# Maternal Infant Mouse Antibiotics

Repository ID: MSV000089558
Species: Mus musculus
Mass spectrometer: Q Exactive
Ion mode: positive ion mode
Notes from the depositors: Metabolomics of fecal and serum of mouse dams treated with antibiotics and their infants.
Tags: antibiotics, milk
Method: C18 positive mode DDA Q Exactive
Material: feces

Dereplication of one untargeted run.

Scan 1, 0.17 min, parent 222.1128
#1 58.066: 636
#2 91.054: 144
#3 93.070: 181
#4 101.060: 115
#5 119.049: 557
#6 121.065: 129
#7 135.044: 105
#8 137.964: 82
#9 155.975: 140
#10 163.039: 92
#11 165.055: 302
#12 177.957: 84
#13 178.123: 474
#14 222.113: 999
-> Ion formula C12H16NO3+; adduct and structure open. Estimated probability 1.00.
Assigned peaks: 58.066 C3H8N+ loss of C9H8O3; 91.054 C7H7+ loss of C5H9NO3; 93.070 C7H9+ loss of C5H7NO3; 101.060 C5H9O2+ loss of C7H7NO; 119.049 C8H7O+ loss of C4H9NO2; 121.065 C8H9O+ loss of C4H7NO2; 135.044 C8H7O2+ loss of C4H9NO; 163.039 C9H7O3+ loss of C3H9N; 165.055 C9H9O3+ loss of C3H7N; 178.123 C11H16NO+ loss of CO2; 222.113 C12H16NO3+ (precursor)

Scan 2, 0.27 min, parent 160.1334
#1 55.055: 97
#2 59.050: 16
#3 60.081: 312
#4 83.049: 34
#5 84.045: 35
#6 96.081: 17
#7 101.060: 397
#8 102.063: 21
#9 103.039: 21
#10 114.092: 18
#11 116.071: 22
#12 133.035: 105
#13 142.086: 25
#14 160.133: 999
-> Ion formula C8H18NO2+; adduct and structure open. Estimated probability 1.00.
Assigned peaks: 55.055 C4H7+ loss of C4H11NO2; 60.081 C3H10N+ loss of C5H8O2; 83.049 C5H7O+ loss of C3H11NO; 84.045 C4H6NO+ loss of C4H12O; 96.081 C6H10N+ loss of C2H8O2; 101.060 C5H9O2+ loss of C3H9N; 114.092 C6H12NO+ loss of C2H6O; 116.071 C5H10NO2+ loss of C3H8; 160.133 C8H18NO2+ (precursor)

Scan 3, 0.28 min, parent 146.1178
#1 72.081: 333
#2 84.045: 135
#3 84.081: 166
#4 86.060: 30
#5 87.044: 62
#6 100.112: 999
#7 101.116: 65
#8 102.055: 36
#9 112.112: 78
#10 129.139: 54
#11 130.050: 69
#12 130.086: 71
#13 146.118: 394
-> Ion formula C7H16NO2+; adduct and structure open. Likely class: Carboxylic acids and derivatives. Estimated probability 1.00.
Assigned peaks: 72.081 C4H10N+ loss of C3H6O2; 84.045 C4H6NO+ loss of C3H10O; 84.081 C5H10N+ loss of C2H6O2; 87.044 C4H7O2+ loss of C3H9N; 100.112 C6H14N+ loss of CH2O2; 130.086 C6H12NO2+ loss of CH4; 146.118 C7H16NO2+ (precursor)

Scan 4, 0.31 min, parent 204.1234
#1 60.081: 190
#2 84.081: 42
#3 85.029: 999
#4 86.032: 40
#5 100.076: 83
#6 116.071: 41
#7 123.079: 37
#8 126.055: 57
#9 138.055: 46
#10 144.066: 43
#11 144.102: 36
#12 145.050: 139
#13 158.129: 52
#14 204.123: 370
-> Ion formula C9H18NO4+; adduct and structure open. Estimated probability 1.00.
Possible structures for C9H18NO4 [M+H]+ (probability): 0.30 Acetylcarnitine, CC(=O)OC(CC(=O)O)C[N+](C)(C)C; 0.70 not listed
Assigned peaks: 60.081 C3H10N+ loss of C6H8O4; 84.081 C5H10N+ loss of C4H8O4; 85.029 C4H5O2+ loss of C5H13NO2; 100.076 C5H10NO+ loss of C4H8O3; 116.071 C5H10NO2+ loss of C4H8O2; 126.055 C6H8NO2+ loss of C3H10O2; 138.055 C7H8NO2+ loss of C2H10O2; 144.066 C6H10NO3+ loss of C3H8O; 145.050 C6H9O4+ loss of C3H9N; 204.123 C9H18NO4+ (precursor)

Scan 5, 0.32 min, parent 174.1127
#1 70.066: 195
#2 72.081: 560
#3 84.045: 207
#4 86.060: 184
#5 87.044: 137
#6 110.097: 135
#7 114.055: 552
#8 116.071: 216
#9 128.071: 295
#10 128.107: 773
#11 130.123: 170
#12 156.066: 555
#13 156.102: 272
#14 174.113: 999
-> Likely formula C8H15NO3 ([M+H]+, ion C8H16NO3+). Estimated probability 0.92.
Assigned peaks: 70.066 C4H8N+ loss of C4H8O3; 72.081 C4H10N+ loss of C4H6O3; 84.045 C4H6NO+ loss of C4H10O2; 86.060 C4H8NO+ loss of C4H8O2; 87.044 C4H7O2+ loss of C4H9NO; 110.097 C7H12N+ loss of CH2O2 + H2O; 114.055 C5H8NO2+ loss of C3H8O; 116.071 C5H10NO2+ loss of C3H6O; 128.071 C6H10NO2+ loss of C2H6O; 128.107 C7H14NO+ loss of CH2O2; 130.123 C7H16NO+ loss of CO2; 156.102 C8H14NO2+ loss of H2O; 174.113 C8H16NO3+ (precursor)

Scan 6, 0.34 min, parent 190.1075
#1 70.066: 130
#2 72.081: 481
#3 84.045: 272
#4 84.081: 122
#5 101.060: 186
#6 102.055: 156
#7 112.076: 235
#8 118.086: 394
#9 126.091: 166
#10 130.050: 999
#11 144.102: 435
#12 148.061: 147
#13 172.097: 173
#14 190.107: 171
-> Ion formula C8H16NO4+; adduct and structure open. Likely class: Carboxylic acids and derivatives. Estimated probability 1.00.
Assigned peaks: 70.066 C4H8N+ loss of C4H8O4; 72.081 C4H10N+ loss of C4H6O4; 84.045 C4H6NO+ loss of C4H10O3; 84.081 C5H10N+ loss of C3H6O4; 101.060 C5H9O2+ loss of C3H7NO2; 102.055 C4H8NO2+ loss of C4H8O2; 112.076 C6H10NO+ loss of C2H6O3; 118.086 C5H12NO2+ loss of C3H4O2; 126.091 C7H12NO+ loss of CH2O2 + H2O; 130.050 C5H8NO3+ loss of C3H8O; 144.102 C7H14NO2+ loss of CH2O2; 148.061 C5H10NO4+ loss of C3H6; 172.097 C8H14NO3+ loss of H2O; 190.107 C8H16NO4+ (precursor)

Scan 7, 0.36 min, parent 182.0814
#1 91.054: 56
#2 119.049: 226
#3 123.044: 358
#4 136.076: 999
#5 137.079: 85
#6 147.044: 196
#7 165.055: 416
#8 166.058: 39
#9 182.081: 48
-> [M+H]+, C9H11NO3, NC(Cc1ccc(O)cc1)C(=O)O, Tyrosine [level 2] Regioisomers cannot be ruled out by MS2. (Organic acids and derivatives / Carboxylic acids and derivatives).
Assigned peaks: 91.054 C7H7+ loss of C2H5NO3; 119.049 C8H7O+ loss of CH5NO2; 123.044 C7H7O2+ loss of C2H5NO; 136.076 C8H10NO+ loss of CH2O2; 147.044 C9H7O2+ loss of H2O + NH3; 165.055 C9H9O3+ loss of NH3; 182.081 C9H12NO3+ (precursor)

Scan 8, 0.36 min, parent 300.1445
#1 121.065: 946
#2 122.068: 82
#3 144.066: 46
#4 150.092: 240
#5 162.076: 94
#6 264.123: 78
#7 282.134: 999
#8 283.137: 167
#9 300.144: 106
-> Likely formula C14H21NO6 ([M+H]+, ion C14H22NO6+). Estimated probability 0.99.
Possible structures for C14H21NO6 [M+H]+ (probability): 0.07 OCC1OC(O)(CNCCc2ccc(O)cc2)C(O)C1O (in silico); 0.07 O=C(CNCCc1ccc(O)cc1)C(O)C(O)C(O)CO (in silico); 0.86 not listed
Assigned peaks: 121.065 C8H9O+ loss of C6H13NO5; 144.066 C6H10NO3+ loss of C8H12O3; 150.092 C9H12NO+ loss of C5H10O5; 162.076 C6H12NO4+ loss of C8H10O2; 264.123 C14H18NO4+ loss of 2 H2O; 282.134 C14H20NO5+ loss of H2O; 300.144 C14H22NO6+ (precursor)

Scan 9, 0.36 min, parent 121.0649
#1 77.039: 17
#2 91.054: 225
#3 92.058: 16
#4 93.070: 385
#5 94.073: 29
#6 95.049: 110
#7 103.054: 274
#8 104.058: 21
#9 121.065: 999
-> Ion formula C8H9O+; adduct and structure open. Estimated probability 1.00.
Assigned peaks: 77.039 C6H5+ loss of C2H4O; 91.054 C7H7+ loss of CH2O; 93.070 C7H9+ loss of CO; 95.049 C6H7O+ loss of C2H2; 103.054 C8H7+ loss of H2O; 121.065 C8H9O+ (precursor)

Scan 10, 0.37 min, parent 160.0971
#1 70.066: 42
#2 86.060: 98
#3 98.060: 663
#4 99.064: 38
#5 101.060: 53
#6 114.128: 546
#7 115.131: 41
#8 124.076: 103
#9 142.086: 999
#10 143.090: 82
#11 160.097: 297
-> Likely formula C7H13NO3 ([M+H]+, ion C7H14NO3+). Likely class: Pyrrolidines. Estimated probability 0.99.
Possible structures for C7H13NO3 [M+H]+ (probability): 0.19 1-(2,3-dihydroxypropyl)pyrrolidin-2-one, O=C1CCCN1CC(O)CO (in silico); 0.81 not listed
Assigned peaks: 70.066 C4H8N+ loss of C3H6O3; 86.060 C4H8NO+ loss of C3H6O2; 98.060 C5H8NO+ loss of C2H6O2; 101.060 C5H9O2+ loss of C2H5NO; 124.076 C7H10NO+ loss of 2 H2O; 142.086 C7H12NO2+ loss of H2O; 160.097 C7H14NO3+ (precursor)

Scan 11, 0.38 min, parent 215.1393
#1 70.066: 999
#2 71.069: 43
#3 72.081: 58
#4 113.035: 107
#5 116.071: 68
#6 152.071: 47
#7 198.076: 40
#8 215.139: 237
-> Likely formula C10H18N2O3 ([M+H]+, ion C10H19N2O3+). Likely class: Carboxylic acids and derivatives. Estimated probability 0.95.
Assigned peaks: 70.066 C4H8N+ loss of C6H11NO3; 72.081 C4H10N+ loss of C6H9NO3; 113.035 C4H5N2O2+ loss of C6H14O; 116.071 C5H10NO2+ loss of C5H9NO; 152.071 C8H10NO2+ loss of C2H9NO; 215.139 C10H19N2O3+ (precursor)

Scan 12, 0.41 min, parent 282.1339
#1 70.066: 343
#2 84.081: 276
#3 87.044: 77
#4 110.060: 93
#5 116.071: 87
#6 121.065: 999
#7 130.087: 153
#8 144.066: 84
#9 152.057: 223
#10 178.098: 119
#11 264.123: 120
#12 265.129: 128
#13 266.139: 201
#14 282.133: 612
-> Ion formula C14H20NO5+; adduct and structure open. Estimated probability 0.90.
Assigned peaks: 70.066 C4H8N+; 84.081 C5H10N+ loss of C9H10O5; 87.044 C4H7O2+ loss of C10H13NO3; 110.060 C6H8NO+ loss of C8H12O4; 116.071 C5H10NO2+ loss of C9H10O3; 121.065 C8H9O+ loss of C6H11NO4; 130.087 C6H12NO2+ loss of C8H8O3; 144.066 C6H10NO3+ loss of C8H10O2; 264.123 C14H18NO4+ loss of H2O; 282.133 C14H20NO5+ (precursor)

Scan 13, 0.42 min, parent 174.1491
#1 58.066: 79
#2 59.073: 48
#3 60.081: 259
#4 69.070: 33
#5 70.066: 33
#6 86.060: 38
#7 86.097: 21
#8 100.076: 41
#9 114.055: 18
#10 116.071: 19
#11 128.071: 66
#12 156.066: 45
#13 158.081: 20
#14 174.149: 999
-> Ion formula C9H20NO2+; adduct and structure open. Estimated probability 1.00.
Assigned peaks: 58.066 C3H8N+ loss of C6H12O2; 60.081 C3H10N+ loss of C6H10O2; 69.070 C5H9+ loss of C4H11NO2; 70.066 C4H8N+ loss of C5H12O2; 86.060 C4H8NO+ loss of C5H12O; 86.097 C5H12N+ loss of C4H8O2; 100.076 C5H10NO+ loss of C4H10O; 116.071 C5H10NO2+ loss of C4H10; 174.149 C9H20NO2+ (precursor)

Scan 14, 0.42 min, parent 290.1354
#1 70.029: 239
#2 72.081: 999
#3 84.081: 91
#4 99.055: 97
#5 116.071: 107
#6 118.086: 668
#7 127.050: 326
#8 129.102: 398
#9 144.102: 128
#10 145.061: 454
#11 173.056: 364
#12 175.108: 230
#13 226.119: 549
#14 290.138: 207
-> Likely formula C11H19N3O6 ([M+H]+, ion C11H20N3O6+). Estimated probability 0.99.
Possible structures for C11H19N3O6 [M+H]+ (probability): 0.14 Asp-Gly-Val, CC(C)C(NC(=O)CNC(=O)C(N)CC(=O)O)C(=O)O; 0.04 CC(C)C(NC(=O)CNC(=O)CC(N)C(=O)O)C(=O)O (in silico); 0.82 not listed
Assigned peaks: 70.029 C3H4NO+; 72.081 C4H10N+; 84.081 C5H10N+; 99.055 C4H7N2O+ loss of C7H13NO5; 116.071 C5H10NO2+ loss of C6H10N2O4; 118.086 C5H12NO2+ loss of C6H8N2O4; 127.050 C5H7N2O2+ loss of C6H13NO4; 129.102 C6H13N2O+ loss of C5H7NO5; 144.102 C7H14NO2+ loss of C4H6N2O4; 145.061 C5H9N2O3+ loss of C6H11NO3; 173.056 C6H9N2O4+ loss of C5H11NO2; 175.108 C7H15N2O3+ loss of C4H5NO3; 226.119 C10H16N3O3+ loss of CH2O2 + H2O; 290.138 C11H20N3O6+ (precursor)

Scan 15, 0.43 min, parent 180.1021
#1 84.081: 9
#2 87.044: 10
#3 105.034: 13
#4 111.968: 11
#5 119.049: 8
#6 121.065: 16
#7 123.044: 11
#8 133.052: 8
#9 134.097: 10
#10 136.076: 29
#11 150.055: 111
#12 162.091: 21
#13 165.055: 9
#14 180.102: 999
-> Ion formula C10H14NO2+; adduct and structure open. Estimated probability 1.00.
Assigned peaks: 84.081 C5H10N+ loss of C5H4O2; 87.044 C4H7O2+ loss of C6H7N; 105.034 C7H5O+ loss of C3H9NO; 119.049 C8H7O+ loss of C2H7NO; 121.065 C8H9O+ loss of C2H5NO; 123.044 C7H7O2+ loss of C3H7N; 134.097 C9H12N+ loss of CH2O2; 136.076 C8H10NO+ loss of C2H4O; 150.055 C8H8NO2+ loss of C2H6; 162.091 C10H12NO+ loss of H2O; 180.102 C10H14NO2+ (precursor)

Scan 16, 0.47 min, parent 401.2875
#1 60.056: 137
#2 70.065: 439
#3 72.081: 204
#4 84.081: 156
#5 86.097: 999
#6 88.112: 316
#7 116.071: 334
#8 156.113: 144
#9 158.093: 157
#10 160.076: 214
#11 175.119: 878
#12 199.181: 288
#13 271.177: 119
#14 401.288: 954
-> Formula C18H36N6O4, ion [M+H]+. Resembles leucylisoleucylarginine (CCC(C)C(NC(=O)C(N)CC(C)C)C(=O)NC(CCCN=C(N)N)C(=O)O) but not peak for peak; possibly an isomer. Ambiguous: leucylleucylarginine (CC(C)CC(N)C(=O)NC(CC(C)C)C(=O)NC(CCCN=C(N)N)C(=O)O) fits too. Compound class: Polypeptides.
Assigned peaks: 70.065 C4H8N+; 72.081 C4H10N+; 84.081 C5H10N+; 86.097 C5H12N+; 116.071 C5H10NO2+; 156.113 C7H14N3O+; 158.093 C6H12N3O2+; 175.119 C6H15N4O2+; 199.181 C11H23N2O+; 271.177 C12H23N4O3+ loss of C6H14N2O; 401.288 C18H37N6O4+ (precursor)

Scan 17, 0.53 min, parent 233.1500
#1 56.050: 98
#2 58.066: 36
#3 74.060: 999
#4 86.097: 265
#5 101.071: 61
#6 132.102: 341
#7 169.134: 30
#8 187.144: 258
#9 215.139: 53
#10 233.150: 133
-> Ion formula C10H21N2O4+; adduct and structure open. Likely class: Carboxylic acids and derivatives. Estimated probability 1.00.
Assigned peaks: 56.050 C3H6N+ loss of C7H15NO4; 74.060 C3H8NO+ loss of C7H13NO3; 86.097 C5H12N+ loss of C5H9NO4; 101.071 C4H9N2O+ loss of C6H12O3; 132.102 C6H14NO2+ loss of C4H7NO2; 187.144 C9H19N2O2+ loss of CH2O2; 215.139 C10H19N2O3+ loss of H2O; 233.150 C10H21N2O4+ (precursor)

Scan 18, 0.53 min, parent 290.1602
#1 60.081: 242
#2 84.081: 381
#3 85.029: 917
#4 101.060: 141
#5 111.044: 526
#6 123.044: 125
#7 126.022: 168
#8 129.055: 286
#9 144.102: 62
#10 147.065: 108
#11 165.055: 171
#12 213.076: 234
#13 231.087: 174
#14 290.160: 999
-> [M+H]+ of CAR 6:1;O2, C13H23NO6 (rule-based lipid annotation). Only the carbons, unsaturation and extra oxygens of the chain are known.
Assigned peaks: 60.081 C3H10N+; 84.081 C5H10N+; 85.029 C4H5O2+; 101.060 C5H9O2+ loss of C8H15NO4; 111.044 C6H7O2+ loss of C7H17NO4; 123.044 C7H7O2+ loss of C6H17NO4; 129.055 C6H9O3+ loss of C7H15NO3; 144.102 C7H14NO2+ loss of C6H10O4; 147.065 C6H11O4+ loss of C7H13NO2; 213.076 C10H13O5+ loss of C3H11NO; 231.087 C10H15O6+ loss of C3H9N; 290.160 C13H24NO6+ (precursor)

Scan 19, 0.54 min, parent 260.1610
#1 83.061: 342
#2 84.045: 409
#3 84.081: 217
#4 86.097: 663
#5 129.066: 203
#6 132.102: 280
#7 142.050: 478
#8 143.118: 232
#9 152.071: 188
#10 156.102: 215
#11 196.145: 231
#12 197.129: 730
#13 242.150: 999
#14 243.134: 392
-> Likely formula C11H21N3O4 ([M+H]+, ion C11H22N3O4+). Likely class: Carboxylic acids and derivatives. Estimated probability 0.94.
Possible structures for C11H21N3O4 [M+H]+ (probability): 0.10 Gln-Ile, CCC(C)C(NC(=O)C(N)CCC(N)=O)C(=O)O; 0.06 Gln-Leu, CC(C)CC(NC(=O)C(N)CCC(N)=O)C(=O)O; 0.84 not listed
Assigned peaks: 83.061 C4H7N2+ loss of C7H15NO4; 84.045 C4H6NO+ loss of C7H16N2O3; 84.081 C5H10N+ loss of C6H12N2O4; 86.097 C5H12N+ loss of C6H10N2O4; 129.066 C5H9N2O2+ loss of C6H13NO2; 132.102 C6H14NO2+ loss of C5H8N2O2; 142.050 C6H8NO3+ loss of C5H14N2O; 143.118 C7H15N2O+ loss of C4H7NO3; 152.071 C8H10NO2+ loss of C3H12N2O2; 156.102 C8H14NO2+ loss of C3H8N2O2; 196.145 C10H18N3O+ loss of CH2O2 + H2O; 197.129 C10H17N2O2+ loss of CH5NO2; 242.150 C11H20N3O3+ loss of H2O; 243.134 C11H19N2O4+ loss of NH3

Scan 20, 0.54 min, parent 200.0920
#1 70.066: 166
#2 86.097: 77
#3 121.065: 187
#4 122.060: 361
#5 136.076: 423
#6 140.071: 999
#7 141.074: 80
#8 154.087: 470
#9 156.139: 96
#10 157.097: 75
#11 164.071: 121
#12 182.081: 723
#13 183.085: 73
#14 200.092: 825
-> Ion formula C9H14NO4+; adduct and structure open. Estimated probability 1.00.
Assigned peaks: 70.066 C4H8N+ loss of C5H6O4; 86.097 C5H12N+ loss of C4H2O4; 121.065 C8H9O+ loss of CH5NO3; 122.060 C7H8NO+ loss of C2H6O3; 136.076 C8H10NO+ loss of CH2O2 + H2O; 140.071 C7H10NO2+ loss of C2H4O2; 154.087 C8H12NO2+ loss of CH2O2; 164.071 C9H10NO2+ loss of 2 H2O; 182.081 C9H12NO3+ loss of H2O; 200.092 C9H14NO4+ (precursor)
